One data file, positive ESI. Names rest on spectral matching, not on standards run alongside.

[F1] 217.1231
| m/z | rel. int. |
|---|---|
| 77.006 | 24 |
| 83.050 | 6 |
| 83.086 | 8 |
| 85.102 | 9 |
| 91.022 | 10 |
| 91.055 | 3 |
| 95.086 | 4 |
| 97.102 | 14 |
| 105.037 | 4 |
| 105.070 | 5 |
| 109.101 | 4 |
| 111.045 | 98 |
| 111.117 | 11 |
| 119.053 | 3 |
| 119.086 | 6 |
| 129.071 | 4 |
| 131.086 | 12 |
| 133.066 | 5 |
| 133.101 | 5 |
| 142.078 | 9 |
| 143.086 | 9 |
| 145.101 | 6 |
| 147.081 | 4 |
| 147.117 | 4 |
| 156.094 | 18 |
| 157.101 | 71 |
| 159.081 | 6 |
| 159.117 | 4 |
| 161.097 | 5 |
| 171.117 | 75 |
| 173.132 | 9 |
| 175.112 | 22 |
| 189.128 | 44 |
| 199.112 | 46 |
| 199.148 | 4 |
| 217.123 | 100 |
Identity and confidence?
The ion is C14H17O2+. Observed at 301 s.
Peaks: 83.050: C5H7O+; 83.086: C6H11+; 85.102: C6H13+; 97.102: C7H13+; 105.070: C8H9+; 111.045: C6H7O2+; 119.086: C9H11+; 131.086: C10H11+; 133.101: C10H13+; 143.086: C11H11+; 145.101: C11H13+; 147.117: C11H15+; 156.094: C12H12+•; 157.101: C12H13+; 159.081: C11H11O+; 161.097: C11H13O+; 171.117: C13H15+; 173.132: C13H17+; 175.112: C12H15O+; 189.128: C13H17O+; 199.112: C14H15O+; 217.123: C14H17O2+ (precursor)

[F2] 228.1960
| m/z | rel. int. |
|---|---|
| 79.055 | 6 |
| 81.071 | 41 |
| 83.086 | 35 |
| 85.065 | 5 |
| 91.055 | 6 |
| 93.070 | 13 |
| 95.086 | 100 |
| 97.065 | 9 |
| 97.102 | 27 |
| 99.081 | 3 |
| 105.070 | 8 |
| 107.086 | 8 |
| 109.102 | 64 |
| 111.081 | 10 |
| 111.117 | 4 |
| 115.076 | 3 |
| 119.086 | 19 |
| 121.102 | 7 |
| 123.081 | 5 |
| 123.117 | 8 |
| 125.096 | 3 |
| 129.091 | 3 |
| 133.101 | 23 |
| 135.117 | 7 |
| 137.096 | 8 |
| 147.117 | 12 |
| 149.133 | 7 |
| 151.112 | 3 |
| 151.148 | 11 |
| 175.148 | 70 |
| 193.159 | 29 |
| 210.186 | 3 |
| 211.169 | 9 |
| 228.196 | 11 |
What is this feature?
The ion is C13H26NO2+. Likely class: Fatty Acyls. Observed at 306 s.
Peaks: 79.055: C6H7+; 81.071: C6H9+; 83.086: C6H11+; 85.065: C5H9O+; 91.055: C7H7+; 93.070: C7H9+; 95.086: C7H11+; 97.065: C6H9O+; 97.102: C7H13+; 105.070: C8H9+; 107.086: C8H11+; 109.102: C8H13+; 111.081: C7H11O+; 111.117: C8H15+; 119.086: C9H11+; 121.102: C9H13+; 123.081: C8H11O+; 123.117: C9H15+; 133.101: C10H13+; 135.117: C10H15+; 147.117: C11H15+; 149.133: C11H17+; 151.148: C11H19+; 175.148: C13H19+; 193.159: C13H21O+; 211.169: C13H23O2+; 228.196: C13H26NO2+ (precursor)

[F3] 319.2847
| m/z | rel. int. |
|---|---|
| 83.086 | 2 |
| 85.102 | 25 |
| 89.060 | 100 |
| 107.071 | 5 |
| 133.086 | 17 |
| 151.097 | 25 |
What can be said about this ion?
Tentative: Triethylene Glycol Monododecyl Ether (C18H38O4, [M+H]+), CCCCCCCCCCCCOCCOCCOCCO, or a close isomer. Branching and double-bond position are not determined by this spectrum. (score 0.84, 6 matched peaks). Observed at 438 s.
Peaks: 85.102: C6H13+; 107.071: C4H11O3+; 151.097: C6H15O4+

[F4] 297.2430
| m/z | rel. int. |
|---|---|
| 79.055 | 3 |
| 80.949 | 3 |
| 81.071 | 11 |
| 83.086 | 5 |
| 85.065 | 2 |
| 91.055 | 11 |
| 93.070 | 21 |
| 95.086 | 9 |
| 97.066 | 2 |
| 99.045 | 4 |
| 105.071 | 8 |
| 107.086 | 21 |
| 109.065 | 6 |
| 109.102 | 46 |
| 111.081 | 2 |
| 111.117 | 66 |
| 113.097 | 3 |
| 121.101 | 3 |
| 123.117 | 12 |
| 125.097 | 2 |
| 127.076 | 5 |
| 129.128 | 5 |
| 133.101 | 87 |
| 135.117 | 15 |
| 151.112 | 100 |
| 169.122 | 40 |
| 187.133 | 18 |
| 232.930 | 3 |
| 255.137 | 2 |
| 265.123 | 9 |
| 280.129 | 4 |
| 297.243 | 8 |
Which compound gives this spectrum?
The ion is C18H33O3+. Observed at 395 s.
Peaks: 81.071: C6H9+; 83.086: C6H11+; 91.055: C7H7+; 93.070: C7H9+; 95.086: C7H11+; 105.071: C8H9+; 107.086: C8H11+; 109.065: C7H9O+; 109.102: C8H13+; 111.117: C8H15+; 123.117: C9H15+; 127.076: C7H11O2+; 129.128: C8H17O+; 133.101: C10H13+; 135.117: C10H15+; 151.112: C10H15O+; 169.122: C10H17O2+; 187.133: C10H19O3+; 297.243: C18H33O3+ (precursor)

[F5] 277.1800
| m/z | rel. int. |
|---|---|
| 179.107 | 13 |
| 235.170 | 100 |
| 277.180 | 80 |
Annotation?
The ion is C17H25O3+. Observed at 386 s.
Peaks: 179.107: C11H15O2+; 235.170: C15H23O2+; 277.180: C17H25O3+ (precursor)

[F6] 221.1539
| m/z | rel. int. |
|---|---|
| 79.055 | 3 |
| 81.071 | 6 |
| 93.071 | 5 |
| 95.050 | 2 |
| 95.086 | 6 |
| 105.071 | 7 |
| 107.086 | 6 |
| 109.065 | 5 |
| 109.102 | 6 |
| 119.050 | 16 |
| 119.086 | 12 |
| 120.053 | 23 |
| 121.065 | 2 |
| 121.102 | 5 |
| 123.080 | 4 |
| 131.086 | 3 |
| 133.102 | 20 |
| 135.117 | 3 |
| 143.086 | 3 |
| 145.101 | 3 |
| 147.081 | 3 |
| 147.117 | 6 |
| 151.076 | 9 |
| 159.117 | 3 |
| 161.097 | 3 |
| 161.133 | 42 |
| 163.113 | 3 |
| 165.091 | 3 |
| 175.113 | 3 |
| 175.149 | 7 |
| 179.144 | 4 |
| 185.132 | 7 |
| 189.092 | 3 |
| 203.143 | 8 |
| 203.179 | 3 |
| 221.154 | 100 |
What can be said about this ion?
The ion is C14H21O2+. Observed at 321 s.
Peaks: 79.055: C6H7+; 81.071: C6H9+; 93.071: C7H9+; 95.050: C6H7O+; 95.086: C7H11+; 105.071: C8H9+; 107.086: C8H11+; 109.065: C7H9O+; 109.102: C8H13+; 119.050: C8H7O+; 119.086: C9H11+; 121.065: C8H9O+; 121.102: C9H13+; 123.080: C8H11O+; 131.086: C10H11+; 133.102: C10H13+; 135.117: C10H15+; 143.086: C11H11+; 145.101: C11H13+; 147.081: C10H11O+; 147.117: C11H15+; 151.076: C9H11O2+; 159.117: C12H15+; 161.097: C11H13O+; 161.133: C12H17+; 163.113: C11H15O+; 165.091: C10H13O2+; 175.113: C12H15O+; 175.149: C13H19+; 179.144: C12H19O+; 185.132: C14H17+; 203.143: C14H19O+; 221.154: C14H21O2+ (precursor)

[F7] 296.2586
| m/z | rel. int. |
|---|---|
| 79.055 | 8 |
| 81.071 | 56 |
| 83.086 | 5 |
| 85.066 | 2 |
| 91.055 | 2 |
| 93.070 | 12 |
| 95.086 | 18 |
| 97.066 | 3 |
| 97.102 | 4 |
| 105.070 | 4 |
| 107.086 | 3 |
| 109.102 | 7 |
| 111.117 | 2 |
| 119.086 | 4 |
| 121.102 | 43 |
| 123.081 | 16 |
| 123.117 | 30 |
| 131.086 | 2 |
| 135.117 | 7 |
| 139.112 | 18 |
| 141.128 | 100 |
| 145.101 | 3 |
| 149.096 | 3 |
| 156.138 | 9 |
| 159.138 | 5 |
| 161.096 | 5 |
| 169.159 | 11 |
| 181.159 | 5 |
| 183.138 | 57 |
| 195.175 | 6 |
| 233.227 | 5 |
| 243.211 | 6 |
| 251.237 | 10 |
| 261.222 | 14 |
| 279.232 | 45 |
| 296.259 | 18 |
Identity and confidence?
The ion is C18H34NO2+. Observed at 363 s.
Peaks: 79.055: C6H7+; 81.071: C6H9+; 83.086: C6H11+; 93.070: C7H9+; 95.086: C7H11+; 97.102: C7H13+; 109.102: C8H13+; 119.086: C9H11+; 121.102: C9H13+; 123.081: C8H11O+; 123.117: C9H15+; 135.117: C10H15+; 139.112: C9H15O+; 141.128: C9H17O+; 156.138: C9H18NO+; 159.138: C9H19O2+; 161.096: C11H13O+; 169.159: C11H21O+; 181.159: C12H21O+; 183.138: C11H19O2+; 195.175: C13H23O+; 233.227: C17H29+; 243.211: C18H27+; 251.237: C17H31O+; 261.222: C18H29O+; 279.232: C18H31O2+; 296.259: C18H34NO2+ (precursor)

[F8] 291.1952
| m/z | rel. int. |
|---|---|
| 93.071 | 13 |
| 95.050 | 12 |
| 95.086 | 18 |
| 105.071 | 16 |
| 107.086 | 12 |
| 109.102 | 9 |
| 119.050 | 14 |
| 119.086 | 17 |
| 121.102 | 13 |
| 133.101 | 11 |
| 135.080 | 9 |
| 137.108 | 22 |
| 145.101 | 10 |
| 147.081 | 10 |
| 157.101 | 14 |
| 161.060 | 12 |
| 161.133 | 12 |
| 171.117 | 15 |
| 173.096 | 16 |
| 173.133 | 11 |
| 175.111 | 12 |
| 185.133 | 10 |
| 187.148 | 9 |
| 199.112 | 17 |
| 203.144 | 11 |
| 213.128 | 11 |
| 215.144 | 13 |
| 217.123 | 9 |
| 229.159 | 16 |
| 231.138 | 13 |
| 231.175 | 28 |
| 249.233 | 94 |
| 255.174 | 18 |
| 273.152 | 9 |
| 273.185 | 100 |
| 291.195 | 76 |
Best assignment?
Ion C18H27O3+, likely [M+H]+ of C18H26O3; structure open. Observed at 310 s.
Peaks: 93.071: C7H9+; 95.050: C6H7O+; 95.086: C7H11+; 105.071: C8H9+; 107.086: C8H11+; 109.102: C8H13+; 119.050: C8H7O+; 119.086: C9H11+; 121.102: C9H13+; 133.101: C10H13+; 135.080: C9H11O+; 145.101: C11H13+; 147.081: C10H11O+; 157.101: C12H13+; 161.060: C10H9O2+; 161.133: C12H17+; 171.117: C13H15+; 173.096: C12H13O+; 173.133: C13H17+; 185.133: C14H17+; 203.144: C14H19O+; 213.128: C15H17O+; 215.144: C15H19O+; 217.123: C14H17O2+; 229.159: C16H21O+; 231.138: C15H19O2+; 231.175: C16H23O+; 273.185: C18H25O2+; 291.195: C18H27O3+ (precursor)

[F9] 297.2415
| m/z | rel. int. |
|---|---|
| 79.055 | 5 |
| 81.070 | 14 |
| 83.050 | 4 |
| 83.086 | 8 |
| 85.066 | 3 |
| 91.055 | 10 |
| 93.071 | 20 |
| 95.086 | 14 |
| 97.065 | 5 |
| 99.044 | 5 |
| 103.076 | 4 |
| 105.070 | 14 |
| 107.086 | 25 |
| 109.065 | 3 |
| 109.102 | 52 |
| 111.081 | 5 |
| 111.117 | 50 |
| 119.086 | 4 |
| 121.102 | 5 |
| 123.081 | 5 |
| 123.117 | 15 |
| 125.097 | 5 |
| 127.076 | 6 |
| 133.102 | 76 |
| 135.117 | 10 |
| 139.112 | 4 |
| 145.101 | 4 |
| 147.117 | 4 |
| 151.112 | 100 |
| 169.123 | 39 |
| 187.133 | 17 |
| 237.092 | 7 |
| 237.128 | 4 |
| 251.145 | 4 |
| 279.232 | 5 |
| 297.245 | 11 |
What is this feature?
The ion is C18H33O3+. Observed at 324 s.
Peaks: 79.055: C6H7+; 81.070: C6H9+; 83.050: C5H7O+; 83.086: C6H11+; 91.055: C7H7+; 93.071: C7H9+; 95.086: C7H11+; 97.065: C6H9O+; 99.044: C5H7O2+; 105.070: C8H9+; 107.086: C8H11+; 109.102: C8H13+; 111.081: C7H11O+; 111.117: C8H15+; 121.102: C9H13+; 123.081: C8H11O+; 123.117: C9H15+; 125.097: C8H13O+; 127.076: C7H11O2+; 133.102: C10H13+; 135.117: C10H15+; 139.112: C9H15O+; 147.117: C11H15+; 151.112: C10H15O+; 169.123: C10H17O2+; 187.133: C10H19O3+; 279.232: C18H31O2+; 297.245: C18H33O3+ (precursor)

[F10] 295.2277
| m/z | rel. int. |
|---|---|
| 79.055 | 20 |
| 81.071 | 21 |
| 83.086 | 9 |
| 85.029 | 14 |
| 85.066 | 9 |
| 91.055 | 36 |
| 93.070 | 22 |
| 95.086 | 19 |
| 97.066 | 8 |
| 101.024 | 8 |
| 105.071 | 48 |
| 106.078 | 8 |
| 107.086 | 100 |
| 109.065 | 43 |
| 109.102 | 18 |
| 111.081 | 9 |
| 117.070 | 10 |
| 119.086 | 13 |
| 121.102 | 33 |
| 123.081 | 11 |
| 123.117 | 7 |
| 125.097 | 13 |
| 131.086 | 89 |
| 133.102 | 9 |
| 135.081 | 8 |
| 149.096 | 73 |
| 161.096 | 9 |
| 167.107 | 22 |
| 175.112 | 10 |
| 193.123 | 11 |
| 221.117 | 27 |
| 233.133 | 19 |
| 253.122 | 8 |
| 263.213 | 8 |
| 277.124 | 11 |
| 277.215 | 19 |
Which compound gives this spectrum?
The ion is C18H31O3+. Observed at 318 s.
Peaks: 79.055: C6H7+; 81.071: C6H9+; 83.086: C6H11+; 85.029: C4H5O2+; 85.066: C5H9O+; 91.055: C7H7+; 93.070: C7H9+; 95.086: C7H11+; 97.066: C6H9O+; 101.024: C4H5O3+; 105.071: C8H9+; 107.086: C8H11+; 109.065: C7H9O+; 109.102: C8H13+; 111.081: C7H11O+; 117.070: C9H9+; 119.086: C9H11+; 121.102: C9H13+; 123.081: C8H11O+; 123.117: C9H15+; 125.097: C8H13O+; 131.086: C10H11+; 133.102: C10H13+; 135.081: C9H11O+; 149.096: C10H13O+; 161.096: C11H13O+; 167.107: C10H15O2+; 193.123: C12H17O2+

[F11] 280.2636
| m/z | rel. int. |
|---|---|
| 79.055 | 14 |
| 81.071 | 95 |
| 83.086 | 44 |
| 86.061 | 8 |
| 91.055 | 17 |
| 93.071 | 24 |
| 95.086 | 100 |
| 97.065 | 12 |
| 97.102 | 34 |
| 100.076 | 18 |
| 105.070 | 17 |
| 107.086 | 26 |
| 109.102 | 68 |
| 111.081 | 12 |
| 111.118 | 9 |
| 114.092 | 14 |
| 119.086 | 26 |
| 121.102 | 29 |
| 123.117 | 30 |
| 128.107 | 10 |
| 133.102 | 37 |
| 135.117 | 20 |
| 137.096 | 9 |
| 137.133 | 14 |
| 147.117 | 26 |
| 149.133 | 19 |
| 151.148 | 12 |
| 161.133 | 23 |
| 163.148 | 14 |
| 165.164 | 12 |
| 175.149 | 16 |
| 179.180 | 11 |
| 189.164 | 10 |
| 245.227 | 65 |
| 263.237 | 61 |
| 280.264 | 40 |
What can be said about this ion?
The ion is C18H34NO+. Observed at 349 s.
Peaks: 79.055: C6H7+; 81.071: C6H9+; 83.086: C6H11+; 86.061: C4H8NO+; 91.055: C7H7+; 93.071: C7H9+; 95.086: C7H11+; 97.065: C6H9O+; 97.102: C7H13+; 100.076: C5H10NO+; 105.070: C8H9+; 107.086: C8H11+; 109.102: C8H13+; 111.081: C7H11O+; 111.118: C8H15+; 114.092: C6H12NO+; 119.086: C9H11+; 121.102: C9H13+; 123.117: C9H15+; 128.107: C7H14NO+; 133.102: C10H13+; 135.117: C10H15+; 137.096: C9H13O+; 137.133: C10H17+; 147.117: C11H15+; 149.133: C11H17+; 151.148: C11H19+; 163.148: C12H19+; 165.164: C12H21+; 179.180: C13H23+; 245.227: C18H29+; 263.237: C18H31O+; 280.264: C18H34NO+ (precursor)

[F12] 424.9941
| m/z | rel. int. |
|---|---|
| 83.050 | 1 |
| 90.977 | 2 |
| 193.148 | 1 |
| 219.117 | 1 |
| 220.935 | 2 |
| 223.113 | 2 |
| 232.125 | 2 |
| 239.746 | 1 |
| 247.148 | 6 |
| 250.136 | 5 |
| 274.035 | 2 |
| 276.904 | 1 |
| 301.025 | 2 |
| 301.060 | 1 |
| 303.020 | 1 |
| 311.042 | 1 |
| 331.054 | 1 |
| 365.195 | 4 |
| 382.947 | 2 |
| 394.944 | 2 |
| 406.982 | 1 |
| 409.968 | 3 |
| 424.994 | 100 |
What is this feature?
Unassigned. Observed at 474 s.

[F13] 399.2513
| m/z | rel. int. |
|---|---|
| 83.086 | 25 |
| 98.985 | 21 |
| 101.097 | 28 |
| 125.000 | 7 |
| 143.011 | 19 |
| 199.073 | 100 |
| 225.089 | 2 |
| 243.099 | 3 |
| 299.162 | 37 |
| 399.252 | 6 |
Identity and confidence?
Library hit: Tri(butoxyethyl)phosphate; C18H39O7P; [M+H]+; CCCCOCCOP(=O)(OCCOCCCC)OCCOCCCC. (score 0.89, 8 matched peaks). Observed at 382 s.
Peaks: 83.086: C6H11+; 98.985: H4O4P+; 101.097: C6H13O+ (piece *CCOCCCC); 125.000: C2H6O4P+; 143.011: C2H8O5P+; 199.073: C6H16O5P+; 225.089: C8H18O5P+; 243.099: C8H20O6P+; 299.162: C12H28O6P+ (piece *OP(=O)(OCCOCCCC)OCCOCCCC); 399.252: C18H40O7P+ (precursor)

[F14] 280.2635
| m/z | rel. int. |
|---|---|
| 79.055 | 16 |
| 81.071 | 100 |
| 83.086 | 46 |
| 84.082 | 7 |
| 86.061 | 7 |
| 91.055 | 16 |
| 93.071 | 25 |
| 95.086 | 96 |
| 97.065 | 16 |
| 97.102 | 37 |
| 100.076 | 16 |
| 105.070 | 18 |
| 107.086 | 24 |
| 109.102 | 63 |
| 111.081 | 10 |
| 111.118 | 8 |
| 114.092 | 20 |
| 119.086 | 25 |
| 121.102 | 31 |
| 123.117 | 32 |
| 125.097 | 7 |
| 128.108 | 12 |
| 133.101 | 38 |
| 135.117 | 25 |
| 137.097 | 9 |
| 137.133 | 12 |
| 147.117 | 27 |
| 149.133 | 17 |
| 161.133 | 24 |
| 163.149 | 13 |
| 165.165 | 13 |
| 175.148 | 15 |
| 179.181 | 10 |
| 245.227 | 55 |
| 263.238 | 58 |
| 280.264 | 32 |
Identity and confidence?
The ion is C18H34NO+. Likely class: Fatty Acyls. Observed at 390 s.
Peaks: 79.055: C6H7+; 81.071: C6H9+; 83.086: C6H11+; 84.082: C5H10N+; 86.061: C4H8NO+; 91.055: C7H7+; 93.071: C7H9+; 95.086: C7H11+; 97.065: C6H9O+; 97.102: C7H13+; 100.076: C5H10NO+; 105.070: C8H9+; 107.086: C8H11+; 109.102: C8H13+; 111.081: C7H11O+; 111.118: C8H15+; 114.092: C6H12NO+; 119.086: C9H11+; 121.102: C9H13+; 123.117: C9H15+; 125.097: C8H13O+; 128.108: C7H14NO+; 133.101: C10H13+; 135.117: C10H15+; 137.097: C9H13O+; 137.133: C10H17+; 147.117: C11H15+; 149.133: C11H17+; 163.149: C12H19+; 165.165: C12H21+; 179.181: C13H23+; 245.227: C18H29+; 263.238: C18H31O+; 280.264: C18H34NO+ (precursor)

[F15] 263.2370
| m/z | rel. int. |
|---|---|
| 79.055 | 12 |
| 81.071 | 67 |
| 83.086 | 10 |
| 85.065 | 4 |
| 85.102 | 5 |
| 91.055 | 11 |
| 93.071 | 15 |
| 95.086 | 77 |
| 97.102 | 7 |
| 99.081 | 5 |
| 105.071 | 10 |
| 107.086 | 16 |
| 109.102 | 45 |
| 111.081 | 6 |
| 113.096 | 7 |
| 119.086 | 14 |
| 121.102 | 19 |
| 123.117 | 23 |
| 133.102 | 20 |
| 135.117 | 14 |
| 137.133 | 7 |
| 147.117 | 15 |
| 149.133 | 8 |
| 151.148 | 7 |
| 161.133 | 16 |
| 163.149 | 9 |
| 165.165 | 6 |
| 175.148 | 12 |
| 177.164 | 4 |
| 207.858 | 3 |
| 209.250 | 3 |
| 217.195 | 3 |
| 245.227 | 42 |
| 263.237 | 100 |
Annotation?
The ion is C18H31O+. Likely class: Fatty Acyls. Observed at 404 s.
Peaks: 79.055: C6H7+; 81.071: C6H9+; 83.086: C6H11+; 85.065: C5H9O+; 85.102: C6H13+; 91.055: C7H7+; 93.071: C7H9+; 95.086: C7H11+; 97.102: C7H13+; 99.081: C6H11O+; 105.071: C8H9+; 107.086: C8H11+; 109.102: C8H13+; 111.081: C7H11O+; 113.096: C7H13O+; 119.086: C9H11+; 121.102: C9H13+; 123.117: C9H15+; 133.102: C10H13+; 135.117: C10H15+; 137.133: C10H17+; 147.117: C11H15+; 149.133: C11H17+; 151.148: C11H19+; 161.133: C12H17+; 163.149: C12H19+; 165.165: C12H21+; 175.148: C13H19+; 177.164: C13H21+; 245.227: C18H29+; 263.237: C18H31O+ (precursor)

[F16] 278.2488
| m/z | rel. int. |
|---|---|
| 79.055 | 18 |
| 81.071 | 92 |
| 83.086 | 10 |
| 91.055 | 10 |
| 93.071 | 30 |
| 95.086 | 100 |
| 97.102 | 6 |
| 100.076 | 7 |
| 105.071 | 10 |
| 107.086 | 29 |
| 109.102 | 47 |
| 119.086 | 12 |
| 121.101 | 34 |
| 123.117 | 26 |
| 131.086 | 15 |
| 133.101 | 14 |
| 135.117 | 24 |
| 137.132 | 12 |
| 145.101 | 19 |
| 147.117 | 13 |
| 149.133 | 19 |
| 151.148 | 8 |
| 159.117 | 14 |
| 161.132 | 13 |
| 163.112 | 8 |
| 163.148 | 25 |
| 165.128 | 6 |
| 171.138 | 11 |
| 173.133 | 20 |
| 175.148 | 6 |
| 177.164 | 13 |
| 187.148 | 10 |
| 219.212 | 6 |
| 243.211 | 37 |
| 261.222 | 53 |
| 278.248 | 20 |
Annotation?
The ion is C18H32NO+. Observed at 367 s.
Peaks: 79.055: C6H7+; 81.071: C6H9+; 83.086: C6H11+; 91.055: C7H7+; 93.071: C7H9+; 95.086: C7H11+; 97.102: C7H13+; 100.076: C5H10NO+; 105.071: C8H9+; 107.086: C8H11+; 109.102: C8H13+; 119.086: C9H11+; 121.101: C9H13+; 123.117: C9H15+; 131.086: C10H11+; 133.101: C10H13+; 135.117: C10H15+; 137.132: C10H17+; 145.101: C11H13+; 147.117: C11H15+; 149.133: C11H17+; 151.148: C11H19+; 161.132: C12H17+; 163.112: C11H15O+; 163.148: C12H19+; 165.128: C11H17O+; 177.164: C13H21+; 219.212: C16H27+; 243.211: C18H27+; 261.222: C18H29O+; 278.248: C18H32NO+ (precursor)

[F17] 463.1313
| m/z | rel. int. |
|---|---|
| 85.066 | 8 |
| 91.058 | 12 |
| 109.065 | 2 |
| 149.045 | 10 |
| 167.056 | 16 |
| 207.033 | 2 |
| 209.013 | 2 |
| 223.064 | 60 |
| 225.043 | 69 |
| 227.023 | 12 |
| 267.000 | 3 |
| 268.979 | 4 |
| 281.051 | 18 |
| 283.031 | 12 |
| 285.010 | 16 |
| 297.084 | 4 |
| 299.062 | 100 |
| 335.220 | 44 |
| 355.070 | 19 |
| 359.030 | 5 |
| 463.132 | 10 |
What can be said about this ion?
C23H25F3N2O5S, [M+H-2H2O]+, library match (level 2). SMILES CC1CN(c2ccc(OC(F)(F)F)cc2)CC(C)N1S(=O)(=O)c1cccc2c1CC(C(=O)O)C2. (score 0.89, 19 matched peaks). Observed at 467 s.
Peaks: 91.058: C4H11S+; 281.051: C16H11NO2S+•; 283.031: C15H9NO3S+•; 299.062: C16H13NO3S+•; 355.070: C19H10F3N2O2+; 359.030: C17H9F2N2O3S+; 463.132: C23H22F3N2O3S+ (precursor)

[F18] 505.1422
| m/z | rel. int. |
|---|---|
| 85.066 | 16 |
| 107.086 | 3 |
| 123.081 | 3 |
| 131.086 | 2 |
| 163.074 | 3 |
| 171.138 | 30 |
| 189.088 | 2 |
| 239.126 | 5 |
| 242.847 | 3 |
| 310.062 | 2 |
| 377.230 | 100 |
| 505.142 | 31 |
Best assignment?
Not annotated. Observed at 486 s.

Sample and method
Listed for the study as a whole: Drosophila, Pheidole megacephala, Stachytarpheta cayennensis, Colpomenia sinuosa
MS platform: Q Exactive
Sample: method: C18 reverse phase, positive mode, Q Exactive; latitude and longitude as deposited: 21.64 N, 158.07 W; material: seawater dissolved organic matter; extract: methanol (100%)
Data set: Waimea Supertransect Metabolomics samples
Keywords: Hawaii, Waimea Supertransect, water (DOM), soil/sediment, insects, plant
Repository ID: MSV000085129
